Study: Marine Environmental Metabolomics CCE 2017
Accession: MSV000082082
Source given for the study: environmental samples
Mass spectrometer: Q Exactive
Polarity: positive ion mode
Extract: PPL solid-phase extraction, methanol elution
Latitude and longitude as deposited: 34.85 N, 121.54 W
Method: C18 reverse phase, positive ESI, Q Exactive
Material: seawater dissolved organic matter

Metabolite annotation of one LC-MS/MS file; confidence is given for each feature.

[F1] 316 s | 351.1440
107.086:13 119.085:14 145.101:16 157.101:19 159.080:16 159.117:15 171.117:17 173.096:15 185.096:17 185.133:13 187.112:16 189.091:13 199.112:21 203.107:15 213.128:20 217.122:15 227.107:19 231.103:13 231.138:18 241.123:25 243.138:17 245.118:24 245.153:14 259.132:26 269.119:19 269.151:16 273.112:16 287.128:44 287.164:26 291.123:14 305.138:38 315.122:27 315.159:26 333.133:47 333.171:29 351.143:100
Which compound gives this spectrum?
The ion is C18H23O7+.
Assigned peaks: m/z 107.086 C8H11+; m/z 119.085 C9H11+; m/z 159.080 C11H11O+; m/z 159.117 C12H15+; m/z 171.117 C13H15+; m/z 173.096 C12H13O+; m/z 185.096 C13H13O+; m/z 185.133 C14H17+; m/z 187.112 C13H15O+; m/z 189.091 C12H13O2+; m/z 199.112 C14H15O+; m/z 203.107 C13H15O2+; m/z 213.128 C15H17O+; m/z 217.122 C14H17O2+; m/z 227.107 C15H15O2+; m/z 231.138 C15H19O2+; m/z 241.123 C16H17O2+; m/z 243.138 C16H19O2+; m/z 245.118 C15H17O3+; m/z 245.153 C16H21O2+; m/z 259.132 C16H19O3+ loss of C2H4O4; m/z 273.112 C16H17O4+ loss of C2H6O3; m/z 287.128 C17H19O4+ loss of CH2O2 + H2O; m/z 291.123 C16H19O5+ loss of C2H4O2; m/z 305.138 C17H21O5+ loss of CH2O2; m/z 315.122 C18H19O5+ loss of 2 H2O; m/z 333.133 C18H21O6+ loss of H2O; m/z 351.143 precursor

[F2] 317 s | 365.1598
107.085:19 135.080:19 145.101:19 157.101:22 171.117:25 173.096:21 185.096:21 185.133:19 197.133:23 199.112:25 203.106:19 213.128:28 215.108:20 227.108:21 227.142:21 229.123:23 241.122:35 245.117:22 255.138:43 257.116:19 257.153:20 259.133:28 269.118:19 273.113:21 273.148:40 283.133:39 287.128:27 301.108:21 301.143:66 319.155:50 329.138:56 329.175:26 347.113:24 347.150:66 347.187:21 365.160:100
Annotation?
The ion is C19H25O7+.
Assigned peaks: m/z 107.085 C8H11+; m/z 135.080 C9H11O+; m/z 171.117 C13H15+; m/z 173.096 C12H13O+; m/z 185.096 C13H13O+; m/z 185.133 C14H17+; m/z 197.133 C15H17+; m/z 199.112 C14H15O+; m/z 203.106 C13H15O2+; m/z 213.128 C15H17O+; m/z 227.142 C16H19O+; m/z 229.123 C15H17O2+; m/z 241.122 C16H17O2+; m/z 245.117 C15H17O3+; m/z 255.138 C17H19O2+; m/z 257.153 C17H21O2+; m/z 259.133 C16H19O3+; m/z 269.118 C17H17O3+ loss of C2H8O4; m/z 273.148 C17H21O3+ loss of C2H4O4; m/z 283.133 C18H19O3+ loss of CH6O4; m/z 287.128 C17H19O4+ loss of C2H6O3; m/z 301.108 C17H17O5+ loss of C2H8O2; m/z 301.143 C18H21O4+ loss of CH2O2 + H2O; m/z 319.155 C18H23O5+ loss of CH2O2; m/z 329.138 C19H21O5+ loss of 2 H2O; m/z 347.150 C19H23O6+ loss of H2O; m/z 365.160 precursor

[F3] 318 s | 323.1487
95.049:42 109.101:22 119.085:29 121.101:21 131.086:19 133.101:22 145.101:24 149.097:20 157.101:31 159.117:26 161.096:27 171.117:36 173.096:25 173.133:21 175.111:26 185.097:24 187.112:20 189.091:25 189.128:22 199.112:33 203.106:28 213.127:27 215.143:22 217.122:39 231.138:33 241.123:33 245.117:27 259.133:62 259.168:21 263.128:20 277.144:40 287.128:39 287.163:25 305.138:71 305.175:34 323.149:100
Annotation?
The ion is C17H23O6+.
Assigned peaks: m/z 95.049 C6H7O+; m/z 109.101 C8H13+; m/z 119.085 C9H11+; m/z 121.101 C9H13+; m/z 131.086 C10H11+; m/z 149.097 C10H13O+; m/z 159.117 C12H15+; m/z 161.096 C11H13O+; m/z 171.117 C13H15+; m/z 173.096 C12H13O+; m/z 173.133 C13H17+; m/z 175.111 C12H15O+; m/z 185.097 C13H13O+; m/z 187.112 C13H15O+; m/z 189.091 C12H13O2+; m/z 189.128 C13H17O+; m/z 199.112 C14H15O+; m/z 203.106 C13H15O2+; m/z 213.127 C15H17O+; m/z 215.143 C15H19O+; m/z 217.122 C14H17O2+; m/z 231.138 C15H19O2+ loss of C2H4O4; m/z 241.123 C16H17O2+ loss of CH6O4; m/z 245.117 C15H17O3+ loss of C2H6O3; m/z 259.133 C16H19O3+ loss of CH2O2 + H2O; m/z 263.128 C15H19O4+ loss of C2H4O2; m/z 277.144 C16H21O4+ loss of CH2O2; m/z 287.128 C17H19O4+ loss of 2 H2O; m/z 305.138 C17H21O5+ loss of H2O; m/z 323.149 precursor

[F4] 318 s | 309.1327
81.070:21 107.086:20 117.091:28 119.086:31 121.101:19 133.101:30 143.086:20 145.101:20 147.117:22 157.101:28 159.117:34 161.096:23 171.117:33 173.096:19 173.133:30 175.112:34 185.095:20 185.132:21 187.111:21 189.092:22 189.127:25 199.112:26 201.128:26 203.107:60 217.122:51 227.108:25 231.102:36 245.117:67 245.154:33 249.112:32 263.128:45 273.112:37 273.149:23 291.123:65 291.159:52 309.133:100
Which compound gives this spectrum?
C16H21O6+; most likely C16H20O6 as [M+H]+. No structure assigned.
Assigned peaks: m/z 81.070 C6H9+; m/z 107.086 C8H11+; m/z 117.091 C6H13O2+; m/z 119.086 C9H11+; m/z 121.101 C9H13+; m/z 143.086 C11H11+; m/z 147.117 C11H15+; m/z 159.117 C12H15+; m/z 161.096 C11H13O+; m/z 171.117 C13H15+; m/z 173.096 C12H13O+; m/z 173.133 C13H17+; m/z 175.112 C12H15O+; m/z 187.111 C13H15O+; m/z 189.092 C12H13O2+; m/z 189.127 C13H17O+; m/z 199.112 C14H15O+; m/z 201.128 C14H17O+; m/z 203.107 C13H15O2+; m/z 217.122 C14H17O2+ loss of C2H4O4; m/z 227.108 C15H15O2+ loss of CH6O4; m/z 231.102 C14H15O3+ loss of C2H6O3; m/z 245.117 C15H17O3+ loss of CH2O2 + H2O; m/z 249.112 C14H17O4+ loss of C2H4O2; m/z 263.128 C15H19O4+ loss of CH2O2; m/z 273.112 C16H17O4+ loss of 2 H2O; m/z 291.123 C16H19O5+ loss of H2O; m/z 309.133 precursor

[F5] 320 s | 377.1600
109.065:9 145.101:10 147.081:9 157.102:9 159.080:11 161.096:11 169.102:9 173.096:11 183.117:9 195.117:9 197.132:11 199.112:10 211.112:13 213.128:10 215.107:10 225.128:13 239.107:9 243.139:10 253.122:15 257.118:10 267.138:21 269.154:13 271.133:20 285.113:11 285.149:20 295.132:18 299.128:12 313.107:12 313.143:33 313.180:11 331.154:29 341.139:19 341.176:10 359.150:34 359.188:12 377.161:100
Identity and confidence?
The ion is C20H25O7+.
Assigned peaks: m/z 109.065 C7H9O+; m/z 147.081 C10H11O+; m/z 159.080 C11H11O+; m/z 161.096 C11H13O+; m/z 169.102 C13H13+; m/z 173.096 C12H13O+; m/z 183.117 C14H15+; m/z 195.117 C15H15+; m/z 197.132 C15H17+; m/z 199.112 C14H15O+; m/z 211.112 C15H15O+; m/z 213.128 C15H17O+; m/z 215.107 C14H15O2+; m/z 225.128 C16H17O+; m/z 239.107 C16H15O2+; m/z 243.139 C16H19O2+; m/z 253.122 C17H17O2+; m/z 257.118 C16H17O3+; m/z 267.138 C18H19O2+; m/z 269.154 C18H21O2+; m/z 271.133 C17H19O3+; m/z 285.113 C17H17O4+ loss of C3H8O3; m/z 285.149 C18H21O3+ loss of C2H4O4; m/z 295.132 C19H19O3+ loss of CH6O4; m/z 299.128 C18H19O4+ loss of C2H6O3; m/z 313.107 C18H17O5+ loss of C2H8O2; m/z 313.143 C19H21O4+ loss of CH2O2 + H2O; m/z 331.154 C19H23O5+ loss of CH2O2; m/z 341.139 C20H21O5+ loss of 2 H2O; m/z 359.150 C20H23O6+ loss of H2O; m/z 377.161 precursor

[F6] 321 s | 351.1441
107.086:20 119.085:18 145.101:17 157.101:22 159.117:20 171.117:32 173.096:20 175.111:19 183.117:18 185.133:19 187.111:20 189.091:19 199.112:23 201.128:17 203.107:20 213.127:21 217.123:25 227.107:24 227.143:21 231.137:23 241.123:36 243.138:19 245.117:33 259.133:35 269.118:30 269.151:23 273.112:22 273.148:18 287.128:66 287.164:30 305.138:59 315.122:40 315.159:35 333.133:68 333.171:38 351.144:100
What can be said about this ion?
The ion is C18H23O7+.
Assigned peaks: m/z 107.086 C8H11+; m/z 119.085 C9H11+; m/z 159.117 C12H15+; m/z 171.117 C13H15+; m/z 173.096 C12H13O+; m/z 175.111 C12H15O+; m/z 183.117 C14H15+; m/z 185.133 C14H17+; m/z 187.111 C13H15O+; m/z 189.091 C12H13O2+; m/z 199.112 C14H15O+; m/z 201.128 C14H17O+; m/z 203.107 C13H15O2+; m/z 213.127 C15H17O+; m/z 217.123 C14H17O2+; m/z 227.107 C15H15O2+; m/z 227.143 C16H19O+; m/z 231.137 C15H19O2+; m/z 241.123 C16H17O2+; m/z 243.138 C16H19O2+; m/z 245.117 C15H17O3+; m/z 259.133 C16H19O3+ loss of C2H4O4; m/z 269.118 C17H17O3+ loss of CH6O4; m/z 273.112 C16H17O4+ loss of C2H6O3; m/z 273.148 C17H21O3+ loss of CH2O4; m/z 287.128 C17H19O4+ loss of CH2O2 + H2O; m/z 305.138 C17H21O5+ loss of CH2O2; m/z 315.122 C18H19O5+ loss of 2 H2O; m/z 333.133 C18H21O6+ loss of H2O; m/z 351.144 precursor

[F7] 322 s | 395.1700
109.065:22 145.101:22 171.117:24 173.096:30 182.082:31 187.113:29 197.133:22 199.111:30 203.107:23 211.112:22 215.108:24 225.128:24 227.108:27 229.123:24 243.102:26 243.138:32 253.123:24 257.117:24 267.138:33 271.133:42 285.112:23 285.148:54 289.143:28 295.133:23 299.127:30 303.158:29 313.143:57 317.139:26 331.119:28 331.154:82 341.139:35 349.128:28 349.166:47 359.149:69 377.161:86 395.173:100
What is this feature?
Unknown.

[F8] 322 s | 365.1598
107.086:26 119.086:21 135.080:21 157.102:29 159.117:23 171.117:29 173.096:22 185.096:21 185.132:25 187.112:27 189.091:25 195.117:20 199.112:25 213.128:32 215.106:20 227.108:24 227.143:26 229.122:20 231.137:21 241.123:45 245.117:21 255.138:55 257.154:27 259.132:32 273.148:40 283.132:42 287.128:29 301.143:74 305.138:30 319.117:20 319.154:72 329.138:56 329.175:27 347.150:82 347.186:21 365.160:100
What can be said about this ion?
The ion is C19H25O7+.
Assigned peaks: m/z 107.086 C8H11+; m/z 119.086 C9H11+; m/z 135.080 C9H11O+; m/z 159.117 C12H15+; m/z 171.117 C13H15+; m/z 173.096 C12H13O+; m/z 185.096 C13H13O+; m/z 185.132 C14H17+; m/z 187.112 C13H15O+; m/z 189.091 C12H13O2+; m/z 195.117 C15H15+; m/z 199.112 C14H15O+; m/z 213.128 C15H17O+; m/z 215.106 C14H15O2+; m/z 227.108 C15H15O2+; m/z 227.143 C16H19O+; m/z 229.122 C15H17O2+; m/z 231.137 C15H19O2+; m/z 241.123 C16H17O2+; m/z 245.117 C15H17O3+; m/z 255.138 C17H19O2+; m/z 257.154 C17H21O2+; m/z 259.132 C16H19O3+; m/z 273.148 C17H21O3+ loss of C2H4O4; m/z 283.132 C18H19O3+ loss of CH6O4; m/z 287.128 C17H19O4+ loss of C2H6O3; m/z 301.143 C18H21O4+ loss of CH2O2 + H2O; m/z 305.138 C17H21O5+ loss of C2H4O2; m/z 319.117 C17H19O6+ loss of C2H6O; m/z 319.154 C18H23O5+ loss of CH2O2; m/z 329.138 C19H21O5+ loss of 2 H2O; m/z 347.150 C19H23O6+ loss of H2O; m/z 365.160 precursor

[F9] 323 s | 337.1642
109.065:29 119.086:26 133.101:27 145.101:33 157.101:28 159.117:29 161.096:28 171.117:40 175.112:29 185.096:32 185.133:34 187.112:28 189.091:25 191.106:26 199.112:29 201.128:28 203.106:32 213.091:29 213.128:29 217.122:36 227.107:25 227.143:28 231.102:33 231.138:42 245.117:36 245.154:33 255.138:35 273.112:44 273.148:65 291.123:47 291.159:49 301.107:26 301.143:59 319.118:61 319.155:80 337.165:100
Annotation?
C18H25O6+; most likely C18H24O6 as [M+H]+. No structure assigned.
Assigned peaks: m/z 109.065 C7H9O+; m/z 119.086 C9H11+; m/z 159.117 C12H15+; m/z 161.096 C11H13O+; m/z 171.117 C13H15+; m/z 175.112 C12H15O+; m/z 185.096 C13H13O+; m/z 185.133 C14H17+; m/z 187.112 C13H15O+; m/z 189.091 C12H13O2+; m/z 191.106 C12H15O2+; m/z 199.112 C14H15O+; m/z 201.128 C14H17O+; m/z 203.106 C13H15O2+; m/z 213.128 C15H17O+; m/z 217.122 C14H17O2+; m/z 227.107 C15H15O2+; m/z 227.143 C16H19O+; m/z 231.102 C14H15O3+; m/z 231.138 C15H19O2+; m/z 245.117 C15H17O3+ loss of C3H8O3; m/z 245.154 C16H21O2+ loss of C2H4O4; m/z 255.138 C17H19O2+ loss of CH6O4; m/z 273.112 C16H17O4+ loss of C2H8O2; m/z 273.148 C17H21O3+ loss of CH2O2 + H2O; m/z 291.123 C16H19O5+ loss of C2H6O; m/z 291.159 C17H23O4+ loss of CH2O2; m/z 301.143 C18H21O4+ loss of 2 H2O; m/z 319.155 C18H23O5+ loss of H2O; m/z 337.165 precursor

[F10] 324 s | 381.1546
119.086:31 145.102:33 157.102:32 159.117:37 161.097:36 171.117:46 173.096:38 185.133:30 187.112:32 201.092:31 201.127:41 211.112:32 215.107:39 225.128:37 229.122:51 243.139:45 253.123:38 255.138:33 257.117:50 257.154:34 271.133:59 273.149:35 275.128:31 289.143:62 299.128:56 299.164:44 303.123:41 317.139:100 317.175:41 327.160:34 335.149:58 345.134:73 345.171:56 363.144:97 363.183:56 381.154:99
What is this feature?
C19H25O8+; most likely C19H24O8 as [M+H]+. No structure assigned.
Assigned peaks: m/z 119.086 C9H11+; m/z 159.117 C12H15+; m/z 161.097 C11H13O+; m/z 171.117 C13H15+; m/z 173.096 C12H13O+; m/z 185.133 C14H17+; m/z 187.112 C13H15O+; m/z 201.092 C13H13O2+; m/z 201.127 C14H17O+; m/z 211.112 C15H15O+; m/z 215.107 C14H15O2+; m/z 225.128 C16H17O+; m/z 229.122 C15H17O2+; m/z 243.139 C16H19O2+; m/z 253.123 C17H17O2+; m/z 255.138 C17H19O2+; m/z 257.117 C16H17O3+; m/z 257.154 C17H21O2+; m/z 271.133 C17H19O3+; m/z 273.149 C17H21O3+; m/z 275.128 C16H19O4+; m/z 289.143 C17H21O4+ loss of C2H4O4; m/z 299.128 C18H19O4+ loss of CH6O4; m/z 303.123 C17H19O5+ loss of C2H6O3; m/z 317.139 C18H21O5+ loss of CH2O2 + H2O; m/z 335.149 C18H23O6+ loss of CH2O2; m/z 345.134 C19H21O6+ loss of 2 H2O; m/z 363.144 C19H23O7+ loss of H2O; m/z 381.154 precursor

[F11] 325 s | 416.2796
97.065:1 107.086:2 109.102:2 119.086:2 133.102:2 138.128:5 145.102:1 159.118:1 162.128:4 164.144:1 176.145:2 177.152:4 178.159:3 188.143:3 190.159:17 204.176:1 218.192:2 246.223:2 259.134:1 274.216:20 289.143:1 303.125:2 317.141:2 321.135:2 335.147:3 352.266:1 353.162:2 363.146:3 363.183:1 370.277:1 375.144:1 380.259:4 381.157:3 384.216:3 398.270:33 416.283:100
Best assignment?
Unassigned.

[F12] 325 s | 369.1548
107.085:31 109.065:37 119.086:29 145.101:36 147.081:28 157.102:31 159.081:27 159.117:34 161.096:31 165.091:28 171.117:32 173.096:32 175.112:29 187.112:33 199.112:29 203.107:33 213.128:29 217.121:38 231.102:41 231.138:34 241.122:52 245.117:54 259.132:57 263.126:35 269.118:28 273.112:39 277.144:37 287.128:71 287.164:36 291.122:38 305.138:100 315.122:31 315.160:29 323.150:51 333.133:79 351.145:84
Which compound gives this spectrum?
C18H25O8+; most likely C18H24O8 as [M+H]+. No structure assigned.
Assigned peaks: m/z 107.085 C8H11+; m/z 109.065 C7H9O+; m/z 119.086 C9H11+; m/z 147.081 C10H11O+; m/z 159.081 C11H11O+; m/z 159.117 C12H15+; m/z 161.096 C11H13O+; m/z 165.091 C10H13O2+; m/z 171.117 C13H15+; m/z 173.096 C12H13O+; m/z 175.112 C12H15O+; m/z 187.112 C13H15O+; m/z 199.112 C14H15O+; m/z 203.107 C13H15O2+; m/z 213.128 C15H17O+; m/z 217.121 C14H17O2+; m/z 231.102 C14H15O3+; m/z 231.138 C15H19O2+; m/z 241.122 C16H17O2+; m/z 245.117 C15H17O3+; m/z 269.118 C17H17O3+; m/z 273.112 C16H17O4+ loss of C2H8O4; m/z 277.144 C16H21O4+ loss of C2H4O4; m/z 287.128 C17H19O4+ loss of CH6O4; m/z 291.122 C16H19O5+ loss of C2H6O3; m/z 305.138 C17H21O5+ loss of CH2O2 + H2O; m/z 315.122 C18H19O5+ loss of 3 H2O; m/z 323.150 C17H23O6+ loss of CH2O2; m/z 333.133 C18H21O6+ loss of 2 H2O; m/z 351.145 C18H23O7+ loss of H2O
